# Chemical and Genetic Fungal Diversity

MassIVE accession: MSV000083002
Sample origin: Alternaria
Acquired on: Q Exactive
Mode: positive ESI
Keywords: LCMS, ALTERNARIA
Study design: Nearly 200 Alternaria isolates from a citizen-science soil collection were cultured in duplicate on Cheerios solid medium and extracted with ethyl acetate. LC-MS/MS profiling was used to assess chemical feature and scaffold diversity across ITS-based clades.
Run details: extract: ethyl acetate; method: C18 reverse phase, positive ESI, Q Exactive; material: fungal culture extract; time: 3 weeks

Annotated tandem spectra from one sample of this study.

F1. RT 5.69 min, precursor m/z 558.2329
135.117[11] C10H15+|180.138[6] C11H18NO+|198.149[6] C11H20NO2+|212.164[7] C12H22NO2+|257.081[68] C15H13O4+|273.076[100] C15H13O5+|274.079[7]|283.060[14] C16H11O5+|285.076[5] C16H13O5+|301.071[10] C16H13O6+|358.092[9] C18H16NO7+|512.228[7] C28H34NO8+ loss of CH2O2|516.223[6] C27H34NO9+ loss of C2H2O|558.233[28] C29H36NO10+ (precursor).
Result: Composition C29H36NO10+; not identified further. Confidence 0.93.

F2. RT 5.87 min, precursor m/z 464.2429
71.049[36] C4H7O+|83.049[20] C5H7O+|91.054[39] C7H7+|99.044[40] C5H7O2+|120.081[50] C8H10N+|127.039[100] C6H7O3+|161.096[28] C11H13O+|173.132[31] C13H17+|258.149[35] C16H20NO2+|320.201[42] C22H26NO+|338.211[53] C22H28NO2+|428.222[21] C28H30NO3+ loss of 2 H2O|446.232[37] C28H32NO4+ loss of H2O|464.248[35] C28H34NO5+ (precursor).
Result: Composition C28H34NO5+; not identified further. Confidence 1.00.

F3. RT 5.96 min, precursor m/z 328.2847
56.050[2] C3H6N+|60.045[7] C2H6NO+|67.054[2] C5H7+|69.070[2] C5H9+|74.060[100] C3H8NO+|81.070[3] C6H9+|95.086[3] C7H11+|109.101[3] C8H13+|181.105[4]|268.264[11]|280.264[2]|293.192[3]|311.203[7]|328.285[11] C19H38NO3+ (precursor).
Result: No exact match. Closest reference: 3-hydroxyhexadecanoyl serine, CCCCCCCCCCCCCC(O)CC(=O)NC(CO)C(=O)O ([M+H]+ 360.2744), shifted by -31.9898 (-O2). Ion C19H38NO3+, neutral C19H37NO3. Likely change: two oxygens fewer. The scaffold is a hypothesis.

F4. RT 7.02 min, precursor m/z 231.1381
69.070[3]|133.065[2]|145.101[3] C11H13+ loss of C4H6O2|161.060[6] C10H9O2+ loss of C5H10|175.075[72] C11H11O2+ loss of C4H8|176.079[4]|179.070[46]|180.074[2]|185.132[3]|187.148[3] C14H19+ loss of CO2|189.091[18] C12H13O2+ loss of C3H6|191.070[4]|213.127[3] C15H17O+ loss of H2O|231.138[100] C15H19O2+ (precursor).
Result: Composition C15H19O2+; not identified further. Confidence 1.00.

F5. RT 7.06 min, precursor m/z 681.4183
89.060[3]|277.115[4] C12H18N2NaO4+|349.112[4] C13H18N4NaO6+|405.174[4] C17H26N4NaO6+|465.131[2]|466.134[4]|534.366[3] C31H49N3NaO3+|535.351[3] C31H48N2NaO4+|553.362[20] C31H50N2NaO5+|554.363[4]|610.263[5]|636.397[6] C35H55N3NaO6+ loss of CH3NO|664.393[3] C36H55N3NaO7+ loss of NH3|681.418[100] C36H58N4NaO7+ (precursor).
Result: Ion C36H58N4NaO7+, likely [M+Na]+ of C36H58N4O7; structure open. Confidence 0.90.
Candidates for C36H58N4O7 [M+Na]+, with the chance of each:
- 0.50 Fusaristatin A, C=C1NC(=O)C(C)C(CCC(C)C(=O)C=CC(C)=CCCC(C)CCCCCC)OC(=O)C(CCC(N)=O)NC(=O)C(C)CNC1=O
- 0.50 none of these

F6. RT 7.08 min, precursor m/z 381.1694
74.060[5]|81.070[6] C6H9+|102.055[5]|120.066[13]|123.117[4] C9H15+|269.154[5] C18H21O2+|311.164[83] C20H23O3+ loss of C3H2O2|312.168[11]|314.175[5]|338.151[6]|339.159[41] C21H23O4+ loss of C2H2O|340.158[6]|353.174[18] C22H25O4+ loss of CO|381.169[100] C23H25O5+ (precursor).
Result: Ion C23H25O5+, likely [M+H]+ of C23H24O5; structure open. Confidence 0.93.
Candidates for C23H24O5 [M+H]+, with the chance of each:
- 0.22 rotiorin, CCC(C)C=C(C)C=CC1=CC2=CC3=C(C(C)=O)C(=O)OC3(C)C(=O)C2=CO1
- 0.13 CCC(C)C=C(C)C=CC1=CC2=CC(=O)C3(C)OC(=O)C(C(C)=O)=C3C2=CO1
- 0.65 none of these

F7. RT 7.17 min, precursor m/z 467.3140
57.070[1] C4H9+|67.054[2] C5H7+|71.049[3] C4H7O+|71.086[1] C5H11+|81.070[1] C6H9+|89.060[2]|95.086[2] C7H11+|109.101[3] C8H13+|133.086[2]|283.174[1]|325.177[6] C19H26NaO3+|426.262[2]|427.323[3]|467.312[100] C28H44NaO4+ (precursor).
Result: Ion C28H44NaO4+, likely [M+Na]+ of C28H44O4; structure open. Confidence 0.91.

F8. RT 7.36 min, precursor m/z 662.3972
86.096[1] C5H12N+|184.073[9]|196.133[1] C11H18NO2+|218.115[3] C11H17NNaO2+|232.131[1]|308.147[2]|336.178[11] C16H27NNaO5+|350.194[3]|354.188[1]|449.262[2] C22H38N2NaO6+|495.265[1]|535.300[1]|549.315[6] C27H46N2NaO8+|662.398[100] C33H57N3NaO9+ (precursor).
Result: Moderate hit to Enniatin B, CC(C)C1OC(=O)C(C(C)C)N(C)C(=O)C(C(C)C)OC(=O)C(C(C)C)N(C)C(=O)C(C(C)C)OC(=O)C(C(C)C)N(C)C1=O; C33H57N3O9 as [M+Na]+. The formula is firmer than the structure. (Organic acids and derivatives > Peptidomimetics)

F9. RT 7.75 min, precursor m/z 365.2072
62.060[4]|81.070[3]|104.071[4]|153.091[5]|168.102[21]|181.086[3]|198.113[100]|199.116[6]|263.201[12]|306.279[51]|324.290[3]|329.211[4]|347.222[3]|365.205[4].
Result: No annotation.

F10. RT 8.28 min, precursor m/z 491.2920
57.070[29] C4H9+|121.065[10] C8H9O+|149.096[58] C10H13O+|163.039[33]|267.042[52] C12H12O5P+|322.237[14]|323.104[86] C16H20O5P+|379.167[100] C20H28O5P+|380.170[14]|435.229[60] C24H36O5P+ loss of C4H8|436.232[8]|449.302[37]|450.307[18]|451.317[13].
Result: Ion C28H44O5P+, likely [M+H]+ of C28H43O5P; structure open. Confidence 0.91.

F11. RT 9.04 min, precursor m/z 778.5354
67.054[11] C5H7+|81.070[14] C6H9+|86.096[44] C5H12N+|93.070[7] C7H9+|95.086[14] C7H11+|109.101[7] C8H13+|121.101[7]|146.982[100] C2H5NaO4P+|184.073[11]|573.488[10] C37H65O4+|595.470[34]|596.473[10]|719.461[21] C39H69NaO8P+ loss of C3H9N|778.535[21] C42H78NNaO8P+ (precursor).
Result: Ion C42H78NNaO8P+, likely [M+Na]+ of C42H78NO8P; structure open. Class: Glycerophospholipids. Confidence 0.91.

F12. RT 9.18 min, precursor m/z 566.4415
67.054[47] C5H7+|81.070[67] C6H9+|93.070[30] C7H9+|95.086[38] C7H11+|149.132[41] C11H17+|182.154[49] C11H20NO+|183.157[28]|201.164[51] C15H21+|269.175[89] C15H25O4+|308.295[32] C20H38NO+|309.298[48]|311.294[49] C20H39O2+|337.274[94] C21H37O3+|531.405[100] C33H55O5+ loss of H2O + NH3.
Result: Composition C33H60NO6+; not identified further. Confidence 0.98.

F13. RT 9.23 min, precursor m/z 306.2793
57.070[13] C4H9+|69.070[2] C5H9+|71.086[15] C5H11+|81.070[2] C6H9+|95.086[2] C7H11+|98.060[3] C5H8NO+|113.060[2]|196.974[2]|214.985[2]|219.990[10]|221.986[2]|238.001[4]|261.017[5]|306.279[100] C20H36NO+ (precursor).
Result: Composition C20H36NO+; not identified further. Possibly formed in the source. Confidence 0.94.

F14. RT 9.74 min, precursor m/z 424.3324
69.070[11] C5H9+|81.070[31] C6H9+|85.065[8] C5H9O+|95.086[16] C7H11+|107.085[7] C8H11+|109.101[15] C8H13+|121.101[8]|135.117[7] C10H15+|164.083[16] C10H12O2+•|165.091[100] C10H13O2+|166.094[12]|203.107[15] C13H15O2+|205.123[20] C13H17O2+|424.333[27] C29H44O2+ (precursor).
Result: Formula only (level 4): ion C29H44O2+; adduct uncertain.

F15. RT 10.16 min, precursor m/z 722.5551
67.054[41] C5H7+|69.070[13] C5H9+|81.070[30] C6H9+|83.086[17] C6H11+|93.070[16] C7H9+|95.086[18] C7H11+|109.101[50] C8H13+|149.132[18] C11H17+|163.039[100] C9H7O3+|173.117[13] C9H17O3+|306.279[22] C20H36NO+|423.274[52] C24H39O6+|493.389[36] C30H53O5+|533.420[41] C33H57O5+.
Result: Composition C42H76NO8+; not identified further. Class: Glycerolipids. Confidence 0.93.

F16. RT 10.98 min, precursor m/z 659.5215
67.054[1]|69.070[2] C5H9+|81.070[2] C6H9+|83.086[1] C6H11+|95.086[2] C7H11+|97.101[1]|109.101[1] C8H13+|121.101[1]|123.117[1]|321.240[20] C18H34NaO3+|322.244[3]|339.289[4] C21H39O3+|377.266[4] C21H38NaO4+|659.521[100] C39H72NaO6+ (precursor).
Result: Ion C39H72NaO6+, likely [M+Na]+ of C39H72O6; structure open. Confidence 0.86.
Candidates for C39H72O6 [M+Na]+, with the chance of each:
- 0.11 CCCCCCC(O)CC=CCCCCCCCC(=O)OCCCOC(=O)CCCCCCCC=CCC(O)CCCCCC
- 0.05 CCCCCCCCC1OC1CCCCCCCC(=O)OCC(C)OC(=O)CCCCCCCC1OC1CCCCCCCC
- 0.84 none of these

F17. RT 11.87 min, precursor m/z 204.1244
81.045[15] C4H5N2+|95.060[16] C5H7N2+|120.056[14] C6H6N3+ loss of C4H8N2|122.071[52] C6H8N3+ loss of C4H6N2|124.087[14] C6H10N3+ loss of C4H4N2|136.087[20] C7H10N3+ loss of C3H4N2|161.082[24] C8H9N4+ loss of C2H5N|162.086[22]|162.103[20] C9H12N3+ loss of CH2N2|163.098[96] C8H11N4+ loss of C2H3N|164.033[12]|177.114[12]|187.098[18] C10H11N4+ loss of NH3|204.124[100] C10H14N5+ (precursor).
Result: Composition C10H14N5+; not identified further. Confidence 1.00.
